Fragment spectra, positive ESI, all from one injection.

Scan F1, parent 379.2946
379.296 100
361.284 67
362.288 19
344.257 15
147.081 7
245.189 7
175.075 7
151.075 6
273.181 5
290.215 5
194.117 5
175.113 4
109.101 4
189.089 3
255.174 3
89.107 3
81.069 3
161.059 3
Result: Best ion formula, uncertain: C22H39N2O3+. It comes off at 4.5 min.

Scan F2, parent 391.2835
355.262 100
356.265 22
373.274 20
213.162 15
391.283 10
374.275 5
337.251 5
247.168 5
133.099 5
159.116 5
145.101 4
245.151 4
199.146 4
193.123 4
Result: [M+H-H2O]+, C24H40O5, CC(CCC(=O)O)C1CCC2C3C(O)CC4CC(O)CCC4(C)C3CC(O)C12C, cholic acid [level 2] Alternative with the same formula: CC(CCC(=O)O)C1CCC2(O)C3C(O)CC4CC(O)CCC4(C)C3CCC12C. Belongs to Lipids and lipid-like molecules / Steroids and steroid derivatives. It comes off at 4.7 min.

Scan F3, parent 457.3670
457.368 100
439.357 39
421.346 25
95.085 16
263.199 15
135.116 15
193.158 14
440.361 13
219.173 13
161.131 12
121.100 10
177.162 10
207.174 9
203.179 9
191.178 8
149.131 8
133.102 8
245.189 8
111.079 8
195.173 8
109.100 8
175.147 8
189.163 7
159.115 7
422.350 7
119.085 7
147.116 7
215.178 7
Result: Ion formula C30H49O3+; adduct and structure open. It comes off at 5.8 min.

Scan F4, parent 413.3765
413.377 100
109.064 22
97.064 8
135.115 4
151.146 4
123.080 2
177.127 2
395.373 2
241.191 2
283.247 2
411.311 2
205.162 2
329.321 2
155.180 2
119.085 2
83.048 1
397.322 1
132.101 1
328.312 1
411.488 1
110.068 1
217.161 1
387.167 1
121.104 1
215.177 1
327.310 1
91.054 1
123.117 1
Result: Ion formula C29H49O+; adduct and structure open. Likely class: Steroids and steroid derivatives. It comes off at 9.9 min.
Ranked candidates for C29H48O [M+H]+: CCC1CC2=CC(=O)CCC2(C)C2CCC3(C)C(C(C)CCCC(C)C)CCC3C12: 10% | CC(C)CCCC(C)C1CCC2C3C(CCC12C)C1(C)CCC(=O)C=C1CC3(C)C: 8% | CC(C)C(C)CCC(C)C1CCC2C3C(C)CC4=CC(=O)CCC4(C)C3CCC12C: 5% | not listed: 77%

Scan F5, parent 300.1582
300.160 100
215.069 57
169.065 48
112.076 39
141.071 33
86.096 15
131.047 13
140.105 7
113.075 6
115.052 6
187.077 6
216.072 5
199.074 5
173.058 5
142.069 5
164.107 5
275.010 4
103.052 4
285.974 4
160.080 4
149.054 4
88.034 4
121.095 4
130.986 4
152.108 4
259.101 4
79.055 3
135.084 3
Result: C18H22NO3+; most likely C18H21NO3 as [M+H]+. No structure assigned. It comes off at 4.5 min.
Ranked candidates for C18H21NO3 [M+H]+: O=C(c1coc2ccc(O)c(CN3CCCCC3)c12)C1CC1: 7% | O=c1oc2c(CN3CCCCC3)c(O)ccc2c2c1CCC2: 4% | not listed: 89%

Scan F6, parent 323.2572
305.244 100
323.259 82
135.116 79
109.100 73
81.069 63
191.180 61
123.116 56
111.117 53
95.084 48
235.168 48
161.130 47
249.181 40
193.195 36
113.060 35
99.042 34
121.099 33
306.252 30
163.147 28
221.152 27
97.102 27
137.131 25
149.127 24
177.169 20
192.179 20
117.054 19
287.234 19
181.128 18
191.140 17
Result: Ion formula C20H35O3+; adduct and structure open. It comes off at 6.4 min.

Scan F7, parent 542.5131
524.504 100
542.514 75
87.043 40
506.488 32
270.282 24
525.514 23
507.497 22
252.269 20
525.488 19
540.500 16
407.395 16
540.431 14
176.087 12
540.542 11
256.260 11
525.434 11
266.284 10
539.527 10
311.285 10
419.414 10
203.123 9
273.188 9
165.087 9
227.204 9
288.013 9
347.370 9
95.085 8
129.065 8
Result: Ion formula C33H68NO4+; adduct and structure open. It comes off at 9.1 min.

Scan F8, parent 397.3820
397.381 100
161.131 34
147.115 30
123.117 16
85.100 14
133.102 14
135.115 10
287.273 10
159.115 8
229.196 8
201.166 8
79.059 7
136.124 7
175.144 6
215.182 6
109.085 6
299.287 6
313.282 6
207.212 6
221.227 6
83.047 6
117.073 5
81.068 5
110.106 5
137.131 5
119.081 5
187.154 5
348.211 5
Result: Ion formula C29H49+; adduct and structure open. Likely class: Steroids and steroid derivatives. It comes off at 10.2 min.

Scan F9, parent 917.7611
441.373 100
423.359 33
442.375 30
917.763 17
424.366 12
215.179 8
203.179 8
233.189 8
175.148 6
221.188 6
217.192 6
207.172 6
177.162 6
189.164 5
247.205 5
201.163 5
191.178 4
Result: Ion formula C60H101O6+; adduct and structure open. Likely class: Prenol lipids. It comes off at 6.6 min.

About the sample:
Species: Homo sapiens
Mass spectrometer: maXis impact HD
Study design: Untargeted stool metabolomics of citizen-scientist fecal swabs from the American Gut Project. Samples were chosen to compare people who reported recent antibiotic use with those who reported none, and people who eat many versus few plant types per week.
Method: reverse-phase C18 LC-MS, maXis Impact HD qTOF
Extract: 90% ethanol-water
Material: stool (fecal swab)
Dataset: American Gut Phase 1 - Metabolomics
